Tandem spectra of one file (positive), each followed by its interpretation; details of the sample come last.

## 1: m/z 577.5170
95.0855(1.00) = C7H11+
97.1011(0.44) = C7H13+
109.1011(0.69) = C8H13+
111.1168(0.18) = C8H15+
121.1011(0.31) = C9H13+
123.1167(0.32) = C9H15+
135.1167(0.27) = C10H15+
149.1324(0.14) = C11H17+
265.2523(0.19) = C18H33O+
577.5187(0.58) = precursor
Result: Composition C37H69O4+; not identified further. Likely class: Glycerolipids. Elutes at 60.9 min.

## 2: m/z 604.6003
252.2682(0.12) = C17H34N+
264.2682(1.00) = C18H34N+
282.2788(0.17) = C18H36NO+
Result: Lipid: Cer 18:1;O2/22:0 (C40H79NO3, [M+H-H2O]+). Elutes at 61.0 min.

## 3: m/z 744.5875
95.0855(0.45) = C7H11+
97.1012(0.34) = C7H13+
109.1011(0.36) = C8H13+
121.1011(0.30) = C9H13+
135.1167(0.29) = C10H15+
280.2993(0.33) = C19H38N+
294.3150(0.29) = C20H40N+
339.2890(0.56) = C21H39O3+
353.3044(1.00) = C22H41O3+
367.3204(1.00) = C23H43O3+
Result: C42H83NO7P+; most likely C42H82NO7P as [M+H]+. No structure assigned. Likely class: Glycerophospholipids. Elutes at 61.2 min.

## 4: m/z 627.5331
95.0855(0.32) = C7H11+
105.0698(0.20) = C8H9+
109.1011(0.20) = C8H13+
119.0854(0.15) = C9H11+
131.0854(0.15) = C10H11+
133.1010(0.15) = C10H13+
269.2260(0.35) = C20H29+
287.2366(0.41) = C20H31O+
341.3043(0.66) = C21H41O3+
627.5338(1.00) = precursor
Result: C41H71O4+; most likely C41H72O5 as [M+H-H2O]+. No structure assigned. Likely class: Glycerolipids. Elutes at 61.4 min.

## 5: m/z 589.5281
95.0853(0.11) = C7H11+
109.1008(0.10) = C8H13+
145.0283(0.08) = C9H5O2+
263.2358(0.26) = C18H31O+
266.2834(1.00) = C18H36N+
267.2870(0.17)
313.3582(0.10) = C20H45N2+
317.7921(0.08)
352.7633(0.07)
572.3139(0.08)
Result: Composition C37H69N2O3+; not identified further. Another ion of the same compound would help confirm this. Elutes at 61.8 min.

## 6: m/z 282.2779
95.0855(0.19) = C7H11+
97.1012(0.31) = C7H13+
111.1168(0.21) = C8H15+
114.0913(0.21) = C6H12NO+
121.1011(0.17) = C9H13+
135.1167(0.24) = C10H15+
149.1323(0.19) = C11H17+
247.2417(0.48) = C18H31+ (H2O + NH3 lost)
265.2523(0.38) = C18H33O+ (NH3 lost)
282.2789(1.00) = precursor
Result: Composition C18H36NO+; not identified further. Likely class: Fatty Acyls. Elutes at 62.1 min.

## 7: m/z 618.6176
252.2682(0.13) = C17H34N+
264.2682(1.00) = C18H34N+
282.2788(0.22) = C18H36NO+
Result: ceramide; Cer 18:1;O2/23:0; C41H81NO3; [M+H-H2O]+. Elutes at 62.3 min.

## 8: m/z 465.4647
95.0854(0.14) = C7H11+
97.1011(0.12) = C7H13+
109.1011(0.12) = C8H13+
111.1168(0.08) = C8H15+
123.1166(0.08) = C9H15+
135.1167(0.04) = C10H15+
137.1321(0.05) = C10H17+
149.1322(0.04) = C11H17+
411.4188(0.54) = C27H55O2+ (C4H6 lost)
465.4656(1.00) = precursor
Result: Best ion formula, uncertain: C31H61O2+. Another ion of the same compound would help confirm this. Elutes at 62.4 min.

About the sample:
Organism or sample type: Mus musculus
MS platform: LTQ Orbitrap Velos
Treatment: wild-type West Nile virus
Time: 1 days
Material: brain cortex
Strain: C57BL/6J
Extract: MPLEx chloroform/methanol, lipid phase
Method: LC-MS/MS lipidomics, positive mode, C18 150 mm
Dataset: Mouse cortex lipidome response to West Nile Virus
Tags: omics, lipidomics, WNV
